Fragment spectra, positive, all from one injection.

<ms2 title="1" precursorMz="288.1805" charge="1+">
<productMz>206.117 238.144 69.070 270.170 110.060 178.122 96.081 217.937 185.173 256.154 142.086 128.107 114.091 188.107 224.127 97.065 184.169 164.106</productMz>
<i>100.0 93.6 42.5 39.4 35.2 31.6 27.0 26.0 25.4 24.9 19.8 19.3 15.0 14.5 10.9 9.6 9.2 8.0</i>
<ion>"C12H16NO2+ loss of C2H10O3" "C13H20NO3+ loss of CH6O2" "C5H9+" "" "C6H8NO+" "C11H16NO+" "C6H10N+" "" "" "C13H22NO4+ loss of CH4O" "C7H12NO2+" "C7H14NO+" "C6H12NO+" "C12H14NO+" "" "C6H9O+" "C11H22NO+" ""</ion>
</ms2>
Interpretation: Likely formula C14H25NO5 ([M+H]+, ion C14H26NO5+). (p = 0.94). Retention time: 277 s.

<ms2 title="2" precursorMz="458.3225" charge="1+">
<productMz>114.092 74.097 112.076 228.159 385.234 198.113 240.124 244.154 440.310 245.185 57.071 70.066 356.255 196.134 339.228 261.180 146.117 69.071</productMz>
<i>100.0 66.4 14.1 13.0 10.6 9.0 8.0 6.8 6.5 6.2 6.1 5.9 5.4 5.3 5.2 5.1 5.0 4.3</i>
<ion>"C6H12NO+" "C4H12N+" "C6H10NO+" "" "C19H33N2O6+ loss of C4H11N" "C10H16NO3+" "C12H18NO4+" "C12H22NO4+" "" "" "C4H9+" "C4H8N+" "C18H34N3O4+" "C11H18NO2+" "" "" "C7H16NO2+" "C5H9+"</ion>
</ms2>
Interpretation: Likely formula C23H43N3O6 ([M+H]+, ion C23H44N3O6+). (p = 0.92). Retention time: 277 s.

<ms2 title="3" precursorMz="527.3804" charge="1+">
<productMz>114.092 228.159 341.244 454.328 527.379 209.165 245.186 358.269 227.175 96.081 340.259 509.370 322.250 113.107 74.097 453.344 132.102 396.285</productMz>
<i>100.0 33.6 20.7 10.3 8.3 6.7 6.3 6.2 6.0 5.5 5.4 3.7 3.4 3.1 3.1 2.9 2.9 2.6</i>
<ion>"C6H12NO+" "C12H22NO3+" "C18H33N2O4+" "C24H44N3O5+ loss of C3H7NO" "C27H51N4O6+ precursor" "C12H21N2O+" "C12H25N2O3+" "" "C12H23N2O2+" "C6H10N+" "C18H34N3O3+" "" "" "" "" "" "" ""</ion>
</ms2>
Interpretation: Likely formula C27H50N4O6 ([M+H]+, ion C27H51N4O6+). Likely class: Fatty Acyls. (p = 0.98). Retention time: 278 s.
Possible structures for C27H50N4O6 [M+H]+ (probability): CCC(=O)NCCCCCC(=O)NCCCCCC(=O)NCCCCCC(=O)NCCCCCC(=O)O (in silico) (22%) | something else (78%)

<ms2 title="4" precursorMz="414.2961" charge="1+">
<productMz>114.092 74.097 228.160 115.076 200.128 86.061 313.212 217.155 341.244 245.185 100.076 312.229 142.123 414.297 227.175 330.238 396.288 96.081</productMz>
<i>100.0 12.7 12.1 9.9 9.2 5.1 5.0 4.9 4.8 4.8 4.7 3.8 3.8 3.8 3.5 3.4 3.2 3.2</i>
<ion>"C6H12NO+" "C4H12N+" "C12H22NO3+" "C6H11O2+" "C10H18NO3+" "C4H8NO+" "C16H29N2O4+" "C10H21N2O3+" "C18H33N2O4+ loss of C3H7NO" "" "C5H10NO+" "" "" "C21H40N3O5+ precursor" "" "" "" ""</ion>
</ms2>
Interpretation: Likely formula C21H39N3O5 ([M+H]+, ion C21H40N3O5+). (p = 0.97). Retention time: 278 s.

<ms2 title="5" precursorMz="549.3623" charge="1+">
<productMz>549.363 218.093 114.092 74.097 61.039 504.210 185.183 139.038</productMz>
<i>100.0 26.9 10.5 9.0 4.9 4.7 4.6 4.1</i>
<ion>"C27H50N4NaO6+ precursor" "C11H12N3O2+" "C6H12NO+" "C4H12N+" "" "" "" "C5H5N3O2+•"</ion>
</ms2>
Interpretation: Likely formula C27H50N4O6 ([M+Na]+, ion C27H50N4NaO6+). Likely class: Fatty Acyls. Another ion of the same compound would help confirm this. (p = 0.92). Retention time: 279 s.

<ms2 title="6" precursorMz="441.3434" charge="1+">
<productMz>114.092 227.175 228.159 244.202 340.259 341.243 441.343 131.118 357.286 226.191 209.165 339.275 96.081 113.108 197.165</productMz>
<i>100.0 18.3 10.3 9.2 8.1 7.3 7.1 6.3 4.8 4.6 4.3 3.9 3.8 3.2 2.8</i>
<ion>"C6H12NO+" "C12H23N2O2+" "C12H22NO3+" "C12H26N3O2+" "" "" "C23H45N4O4+ precursor" "C6H15N2O+" "" "C12H24N3O+" "C12H21N2O+" "" "" "" ""</ion>
</ms2>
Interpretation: Ion formula probably C23H45N4O4+. (p = 0.68). Retention time: 279 s.

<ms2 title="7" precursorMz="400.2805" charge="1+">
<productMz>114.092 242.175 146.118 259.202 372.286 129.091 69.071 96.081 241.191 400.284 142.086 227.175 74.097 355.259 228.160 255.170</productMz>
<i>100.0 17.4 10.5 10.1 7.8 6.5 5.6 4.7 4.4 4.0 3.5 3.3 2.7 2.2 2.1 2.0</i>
<ion>"C6H12NO+" "C13H24NO3+" "C7H16NO2+" "C13H27N2O3+" "C19H38N3O4+ loss of CO" "C7H13O2+" "C5H9+" "C6H10N+" "C13H25N2O2+" "C20H38N3O5+ precursor" "" "" "" "" "" ""</ion>
</ms2>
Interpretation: Ion formula C20H38N3O5+; adduct and structure open. (p = 0.99). Retention time: 279 s.

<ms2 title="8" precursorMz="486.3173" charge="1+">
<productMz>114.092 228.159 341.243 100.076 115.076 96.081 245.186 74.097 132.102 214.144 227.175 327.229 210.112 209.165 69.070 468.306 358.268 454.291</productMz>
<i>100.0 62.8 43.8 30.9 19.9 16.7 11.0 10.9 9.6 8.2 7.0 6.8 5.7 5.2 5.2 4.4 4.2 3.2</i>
<ion>"C6H12NO+" "C12H22NO3+" "C18H33N2O4+" "C5H10NO+" "C6H11O2+" "C6H10N+" "C12H25N2O3+" "C4H12N+" "C6H14NO2+" "C11H20NO3+" "" "C17H31N2O4+" "C11H16NO3+" "C12H21N2O+" "C5H9+" "" "" ""</ion>
</ms2>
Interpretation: Ion formula C24H44N3O7+; adduct and structure open. Likely class: Carboxylic acids and derivatives. Possibly formed in the source. (p = 0.99). Retention time: 280 s.

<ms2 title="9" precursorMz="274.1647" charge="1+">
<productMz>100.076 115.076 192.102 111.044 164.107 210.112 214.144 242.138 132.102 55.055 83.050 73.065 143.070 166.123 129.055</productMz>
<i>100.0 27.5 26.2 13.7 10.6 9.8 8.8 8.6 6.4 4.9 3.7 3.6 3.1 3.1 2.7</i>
<ion>"C5H10NO+" "C6H11O2+" "C11H14NO2+ loss of C2H10O3" "C6H7O2+" "C10H14NO+" "C11H16NO3+ loss of C2H8O2" "C11H20NO3+ loss of C2H4O2" "C12H20NO4+ loss of CH4O" "C6H14NO2+" "C4H7+" "" "" "" "" ""</ion>
</ms2>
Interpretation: Likely formula C13H23NO5 ([M+H]+, ion C13H24NO5+). Likely class: Fatty Acyls. (p = 0.99). Retention time: 280 s.

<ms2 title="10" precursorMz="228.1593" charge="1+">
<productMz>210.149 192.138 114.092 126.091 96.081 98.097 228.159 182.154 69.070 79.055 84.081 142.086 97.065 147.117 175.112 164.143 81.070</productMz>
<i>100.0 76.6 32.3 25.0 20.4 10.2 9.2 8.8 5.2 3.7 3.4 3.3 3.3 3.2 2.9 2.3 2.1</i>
<ion>"C12H20NO2+ loss of H2O" "C12H18NO+ loss of 2 H2O" "C6H12NO+" "" "C6H10N+" "" "C12H22NO3+ precursor" "C11H20NO+ loss of CH2O2" "C5H9+" "C6H7+" "C5H10N+" "" "C6H9O+" "C11H15+ loss of CH7NO3" "" "C11H18N+ loss of CH2O2 + H2O" "C6H9+"</ion>
</ms2>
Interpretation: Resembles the [M+H]+ spectrum of swainsonine (OC1CN2CCCC(O)C2C1O, m/z 174.1125); the precursor differs by +C4H6. Formula C12H21NO3, [M+H]+. Treat the relationship as a lead only. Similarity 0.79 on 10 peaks. May be an in-source fragment of scan 8. Retention time: 281 s.

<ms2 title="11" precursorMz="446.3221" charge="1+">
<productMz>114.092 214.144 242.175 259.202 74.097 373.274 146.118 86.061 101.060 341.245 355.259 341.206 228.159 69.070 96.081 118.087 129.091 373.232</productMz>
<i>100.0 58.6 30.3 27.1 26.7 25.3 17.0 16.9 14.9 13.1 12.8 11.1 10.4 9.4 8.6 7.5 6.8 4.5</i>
<ion>"C6H12NO+" "C11H20NO3+" "C13H24NO3+" "C13H27N2O3+" "C4H12N+" "C22H35N3O2+•" "C7H16NO2+" "C4H8NO+" "C5H9O2+" "C18H33N2O4+" "C19H35N2O4+ loss of C3H9NO2" "" "C12H22NO3+" "C5H9+" "C6H10N+" "C5H12NO2+" "C7H13O2+" ""</ion>
</ms2>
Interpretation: Ion formula C22H44N3O6+; adduct and structure open. Another ion of the same compound would help confirm this. (p = 0.94). Retention time: 281 s.

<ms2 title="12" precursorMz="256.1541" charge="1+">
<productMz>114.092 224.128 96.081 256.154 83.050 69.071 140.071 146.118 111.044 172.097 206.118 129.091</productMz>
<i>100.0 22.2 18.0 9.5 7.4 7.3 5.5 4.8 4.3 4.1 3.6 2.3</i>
<ion>"C6H12NO+" "C12H18NO3+ loss of CH4O" "C6H10N+" "C13H22NO4+ precursor" "C5H7O+" "C5H9+" "C7H10NO2+" "C7H16NO2+" "C6H7O2+" "C8H14NO3+ loss of C5H8O" "" ""</ion>
</ms2>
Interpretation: Ion formula C13H22NO4+; adduct and structure open. (p = 0.99). Retention time: 282 s.

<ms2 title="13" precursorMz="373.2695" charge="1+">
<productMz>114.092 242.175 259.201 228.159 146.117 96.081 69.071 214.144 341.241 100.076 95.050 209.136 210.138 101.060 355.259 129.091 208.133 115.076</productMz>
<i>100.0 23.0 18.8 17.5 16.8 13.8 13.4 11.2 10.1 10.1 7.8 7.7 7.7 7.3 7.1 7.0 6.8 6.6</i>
<ion>"C6H12NO+" "C13H24NO3+" "C13H27N2O3+" "C12H22NO3+" "C7H16NO2+" "C6H10N+" "C5H9+" "C11H20NO3+" "" "C5H10NO+" "C6H7O+" "" "" "C5H9O2+" "" "C7H13O2+" "" "C6H11O2+"</ion>
</ms2>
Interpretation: Ion formula C19H37N2O5+; adduct and structure open. Likely class: Fatty Acyls. (p = 1.00) Possibly an in-source product of scan 11. Retention time: 283 s.

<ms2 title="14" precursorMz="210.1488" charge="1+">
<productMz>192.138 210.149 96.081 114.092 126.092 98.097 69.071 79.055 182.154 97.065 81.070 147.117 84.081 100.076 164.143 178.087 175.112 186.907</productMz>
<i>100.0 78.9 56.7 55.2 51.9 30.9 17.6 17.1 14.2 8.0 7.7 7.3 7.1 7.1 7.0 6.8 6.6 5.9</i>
<ion>"C12H18NO+ loss of H2O" "C12H20NO2+ precursor" "C6H10N+" "C6H12NO+ loss of C6H8O" "C7H12NO+ loss of C5H8O" "C6H12N+" "C5H9+" "C6H7+" "C11H20NO+ loss of CO" "C6H9O+" "C6H9+" "C11H15+ loss of CH5NO2" "C5H10N+" "C5H10NO+" "C11H18N+ loss of CH2O2" "" "C12H15O+ loss of H2O + NH3" ""</ion>
</ms2>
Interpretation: Ion formula C12H20NO2+; adduct and structure open. (p = 1.00). Retention time: 283 s.

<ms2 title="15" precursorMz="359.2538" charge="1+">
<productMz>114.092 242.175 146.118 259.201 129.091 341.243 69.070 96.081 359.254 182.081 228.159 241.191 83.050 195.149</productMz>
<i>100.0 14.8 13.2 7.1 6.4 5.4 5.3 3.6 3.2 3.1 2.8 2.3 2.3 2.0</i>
<ion>"C6H12NO+" "C13H24NO3+" "C7H16NO2+" "C13H27N2O3+" "C7H13O2+" "" "C5H9+" "" "C18H35N2O5+ precursor" "" "" "" "" ""</ion>
</ms2>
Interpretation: Ion formula C18H35N2O5+; adduct and structure open. Likely class: Fatty Acyls. (p = 1.00). Retention time: 284 s.

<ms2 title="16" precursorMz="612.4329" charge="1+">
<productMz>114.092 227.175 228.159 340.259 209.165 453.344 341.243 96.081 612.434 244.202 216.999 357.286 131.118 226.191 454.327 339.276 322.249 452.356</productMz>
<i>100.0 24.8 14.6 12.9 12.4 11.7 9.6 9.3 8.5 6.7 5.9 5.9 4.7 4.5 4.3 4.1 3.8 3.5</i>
<ion>"C6H12NO+" "C12H23N2O2+" "C12H22NO3+" "" "C12H21N2O+" "C24H45N4O4+" "" "C6H10N+" "C31H58N5O7+ precursor" "C12H26N3O2+" "" "C18H37N4O3+" "C6H15N2O+" "C12H24N3O+" "" "C18H35N4O2+" "" ""</ion>
</ms2>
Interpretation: Likely formula C31H57N5O7 ([M+H]+, ion C31H58N5O7+). (p = 0.98). Retention time: 285 s.
Possible structures for C31H57N5O7 [M+H]+ (probability): COC(=O)CCCCC(=O)NCCCCCC(=O)NCCCCCC(=O)NCCCCCC(=O)NCCCCCC(N)=O (in silico) (10%) | something else (90%)

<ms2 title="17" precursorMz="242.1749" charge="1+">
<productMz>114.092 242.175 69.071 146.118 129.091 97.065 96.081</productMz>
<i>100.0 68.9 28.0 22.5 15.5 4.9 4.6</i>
<ion>"C6H12NO+" "C13H24NO3+ precursor" "C5H9+" "C7H16NO2+ loss of C6H8O" "C7H13O2+" "C6H9O+" "C6H10N+"</ion>
</ms2>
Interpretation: Ion formula C13H24NO3+; adduct and structure open. Possibly formed in the source. (p = 0.99). Retention time: 286 s.

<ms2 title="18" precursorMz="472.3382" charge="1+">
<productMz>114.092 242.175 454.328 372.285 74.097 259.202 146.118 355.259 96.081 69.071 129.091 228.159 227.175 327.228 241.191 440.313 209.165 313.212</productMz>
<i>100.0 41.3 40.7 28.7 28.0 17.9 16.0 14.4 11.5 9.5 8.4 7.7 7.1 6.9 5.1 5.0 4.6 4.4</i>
<ion>"C6H12NO+" "C13H24NO3+" "C24H44N3O5+ loss of H2O" "C19H38N3O4+" "C4H12N+" "C13H27N2O3+" "C7H16NO2+" "" "C6H10N+" "C5H9+" "C7H13O2+" "C12H22NO3+" "C12H23N2O2+" "" "C13H25N2O2+" "C23H42N3O5+ loss of CH4O" "C12H21N2O+" ""</ion>
</ms2>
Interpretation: Likely formula C24H45N3O6 ([M+H]+, ion C24H46N3O6+). (p = 0.98). Retention time: 288 s.

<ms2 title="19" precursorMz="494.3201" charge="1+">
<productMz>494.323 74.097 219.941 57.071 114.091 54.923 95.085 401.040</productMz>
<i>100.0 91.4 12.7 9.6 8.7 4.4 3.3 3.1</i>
<ion>"C24H45N3NaO6+ precursor" "C4H12N+" "" "C4H9+" "C6H12NO+" "" "" ""</ion>
</ms2>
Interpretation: Likely formula C24H45N3O6 ([M+Na]+, ion C24H45N3NaO6+). Another ion of the same compound would help confirm this. (p = 0.92). Retention time: 288 s.

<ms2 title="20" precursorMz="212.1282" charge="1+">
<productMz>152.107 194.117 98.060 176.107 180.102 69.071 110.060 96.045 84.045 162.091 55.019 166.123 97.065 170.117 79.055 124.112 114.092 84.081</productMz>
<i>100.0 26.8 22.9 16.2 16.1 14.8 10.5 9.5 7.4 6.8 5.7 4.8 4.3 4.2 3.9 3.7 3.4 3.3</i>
<ion>"C9H14NO+ loss of C2H4O2" "C11H16NO2+ loss of H2O" "C5H8NO+" "C11H14NO+ loss of 2 H2O" "C10H14NO2+ loss of CH4O" "C5H9+" "C6H8NO+" "C5H6NO+" "C4H6NO+" "C10H12NO+ loss of CH6O2" "C3H3O+" "C10H16NO+ loss of CH2O2" "C6H9O+" "C9H16NO2+ loss of C2H2O" "" "" "" ""</ion>
</ms2>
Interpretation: Ion formula C11H18NO3+; adduct and structure open. (p = 1.00). Retention time: 289 s.

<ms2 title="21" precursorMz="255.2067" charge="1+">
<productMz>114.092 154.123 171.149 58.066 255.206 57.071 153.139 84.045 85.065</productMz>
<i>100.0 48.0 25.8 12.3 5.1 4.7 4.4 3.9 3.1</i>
<ion>"C6H12NO+" "C9H16NO+" "C9H19N2O+ loss of C5H8O" "C3H8N+" "C14H27N2O2+ precursor" "C4H9+" "C9H17N2+" "" ""</ion>
</ms2>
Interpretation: Ion formula C14H27N2O2+; adduct and structure open. Likely class: Fatty Acyls. (p = 1.00). Retention time: 290 s.

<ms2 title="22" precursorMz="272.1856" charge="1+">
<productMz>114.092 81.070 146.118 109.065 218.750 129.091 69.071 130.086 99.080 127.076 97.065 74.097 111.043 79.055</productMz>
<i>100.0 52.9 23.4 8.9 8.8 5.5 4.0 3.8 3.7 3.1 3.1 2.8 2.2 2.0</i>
<ion>"C6H12NO+" "C6H9+" "C7H16NO2+" "C7H9O+" "" "C7H13O2+" "" "" "" "" "" "" "" ""</ion>
</ms2>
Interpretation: Ion formula C14H26NO4+; adduct and structure open. (p = 0.98). Retention time: 291 s.

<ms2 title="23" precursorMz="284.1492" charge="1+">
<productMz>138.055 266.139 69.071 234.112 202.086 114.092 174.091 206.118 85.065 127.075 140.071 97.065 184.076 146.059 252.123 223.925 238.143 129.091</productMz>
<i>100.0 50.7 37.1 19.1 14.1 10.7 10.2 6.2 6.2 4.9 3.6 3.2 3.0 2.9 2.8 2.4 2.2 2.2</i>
<ion>"C7H8NO2+" "C14H20NO4+ loss of H2O" "C5H9+" "C13H16NO3+ loss of CH6O2" "C12H12NO2+ loss of C2H10O3" "C6H12NO+" "C11H12NO+" "C12H16NO2+ loss of C2H6O3" "C5H9O+" "C7H11O2+" "" "" "" "" "" "" "" ""</ion>
</ms2>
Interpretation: Ion formula C14H22NO5+; adduct and structure open. (p = 0.99). Retention time: 292 s.

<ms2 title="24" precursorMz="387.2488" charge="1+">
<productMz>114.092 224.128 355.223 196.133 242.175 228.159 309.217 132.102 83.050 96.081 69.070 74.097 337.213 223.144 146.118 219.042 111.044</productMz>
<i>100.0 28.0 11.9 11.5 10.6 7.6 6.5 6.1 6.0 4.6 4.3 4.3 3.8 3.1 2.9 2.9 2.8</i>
<ion>"C6H12NO+" "C12H18NO3+" "" "C11H18NO2+" "C13H24NO3+" "" "C17H29N2O3+ loss of C2H6O3" "C6H14NO2+" "C5H7O+" "C6H10N+" "C5H9+" "C4H12N+" "" "" "" "" ""</ion>
</ms2>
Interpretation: Likely formula C19H34N2O6 ([M+H]+, ion C19H35N2O6+). (p = 0.99). Retention time: 293 s.

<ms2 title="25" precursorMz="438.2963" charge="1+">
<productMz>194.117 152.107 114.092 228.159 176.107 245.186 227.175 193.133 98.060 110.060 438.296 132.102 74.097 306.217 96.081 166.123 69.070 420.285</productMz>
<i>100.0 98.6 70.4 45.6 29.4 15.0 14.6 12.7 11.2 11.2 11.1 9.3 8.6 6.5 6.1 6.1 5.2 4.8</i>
<ion>"C11H16NO2+" "C9H14NO+" "C6H12NO+" "C12H22NO3+" "C11H14NO+" "C12H25N2O3+" "C12H23N2O2+" "C11H17N2O+" "C5H8NO+" "C6H8NO+" "C23H40N3O5+ precursor" "C6H14NO2+" "C4H12N+" "" "C6H10N+" "C10H16NO+" "C5H9+" "C23H38N3O4+ loss of H2O"</ion>
</ms2>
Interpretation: Ion formula C23H40N3O5+; adduct and structure open. (p = 0.97). Retention time: 294 s.

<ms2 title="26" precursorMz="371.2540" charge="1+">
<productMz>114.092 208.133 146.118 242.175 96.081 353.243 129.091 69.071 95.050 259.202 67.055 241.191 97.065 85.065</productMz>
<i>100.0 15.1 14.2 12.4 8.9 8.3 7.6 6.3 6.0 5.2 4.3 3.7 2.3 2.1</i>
<ion>"C6H12NO+" "C12H18NO2+" "C7H16NO2+" "C13H24NO3+" "C6H10N+" "C19H33N2O4+ loss of H2O" "C7H13O2+" "C5H9+" "C6H7O+" "C13H27N2O3+" "C5H7+" "" "" ""</ion>
</ms2>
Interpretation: Likely formula C19H34N2O5 ([M+H]+, ion C19H35N2O5+). Likely class: Fatty Acyls. (p = 0.90). Retention time: 295 s.

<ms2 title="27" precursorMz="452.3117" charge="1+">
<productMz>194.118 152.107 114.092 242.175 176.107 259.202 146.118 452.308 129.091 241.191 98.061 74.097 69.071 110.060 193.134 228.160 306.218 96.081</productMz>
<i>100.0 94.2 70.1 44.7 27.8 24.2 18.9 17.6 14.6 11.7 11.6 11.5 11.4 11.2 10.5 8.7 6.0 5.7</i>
<ion>"C11H16NO2+" "C9H14NO+" "C6H12NO+" "C13H24NO3+" "C11H14NO+" "C13H27N2O3+" "C7H16NO2+" "C24H42N3O5+ precursor" "C7H13O2+" "C13H25N2O2+" "C5H8NO+" "C4H12N+" "C5H9+" "C6H8NO+" "C11H17N2O+" "C12H22NO3+" "C17H28N3O2+" "C6H10N+"</ion>
</ms2>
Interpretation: Likely formula C24H41N3O5 ([M+H]+, ion C24H42N3O5+). (p = 0.93). Retention time: 299 s.

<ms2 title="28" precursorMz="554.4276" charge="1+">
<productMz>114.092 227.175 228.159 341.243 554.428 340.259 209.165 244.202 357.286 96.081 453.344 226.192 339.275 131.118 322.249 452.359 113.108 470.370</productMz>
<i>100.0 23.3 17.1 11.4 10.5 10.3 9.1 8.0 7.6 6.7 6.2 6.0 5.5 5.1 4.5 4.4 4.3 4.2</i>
<ion>"C6H12NO+" "C12H23N2O2+" "C12H22NO3+" "" "C29H56N5O5+ precursor" "C18H34N3O3+" "C12H21N2O+" "C12H26N3O2+" "" "C6H10N+" "C24H45N4O4+" "C12H24N3O+" "C18H35N4O2+" "C6H15N2O+" "C18H32N3O2+" "C24H46N5O3+" "C6H13N2+" "C24H48N5O4+ loss of C5H8O"</ion>
</ms2>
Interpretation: Likely formula C29H55N5O5 ([M+H]+, ion C29H56N5O5+). (p = 0.98). Retention time: 300 s.

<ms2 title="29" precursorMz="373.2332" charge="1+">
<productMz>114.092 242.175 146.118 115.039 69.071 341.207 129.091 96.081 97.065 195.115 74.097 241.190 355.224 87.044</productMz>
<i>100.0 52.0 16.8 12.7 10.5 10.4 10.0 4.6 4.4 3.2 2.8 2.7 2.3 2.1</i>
<ion>"C6H12NO+" "C13H24NO3+" "C7H16NO2+" "C5H7O3+" "C5H9+" "C17H29N2O5+ loss of CH4O" "C7H13O2+" "C6H10N+" "C6H9O+" "" "" "" "" ""</ion>
</ms2>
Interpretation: Likely formula C18H32N2O6 ([M+H]+, ion C18H33N2O6+). Likely class: Fatty Acyls. (p = 0.98). Retention time: 300 s.
Possible structures for C18H32N2O6 [M+H]+ (probability): COC(=O)CCCCCNC(=O)CCCCCNC(=O)CCCC(=O)O (in silico) (18%) | something else (82%)

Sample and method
Source given for the study: environmental samples
Acquired on: Q Exactive
Setting: shipboard incubation experiment
Material: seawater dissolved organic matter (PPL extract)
Time: start (T0)
Method: LC-MS/MS positive mode, Q Exactive
Depth: 5m
Dataset: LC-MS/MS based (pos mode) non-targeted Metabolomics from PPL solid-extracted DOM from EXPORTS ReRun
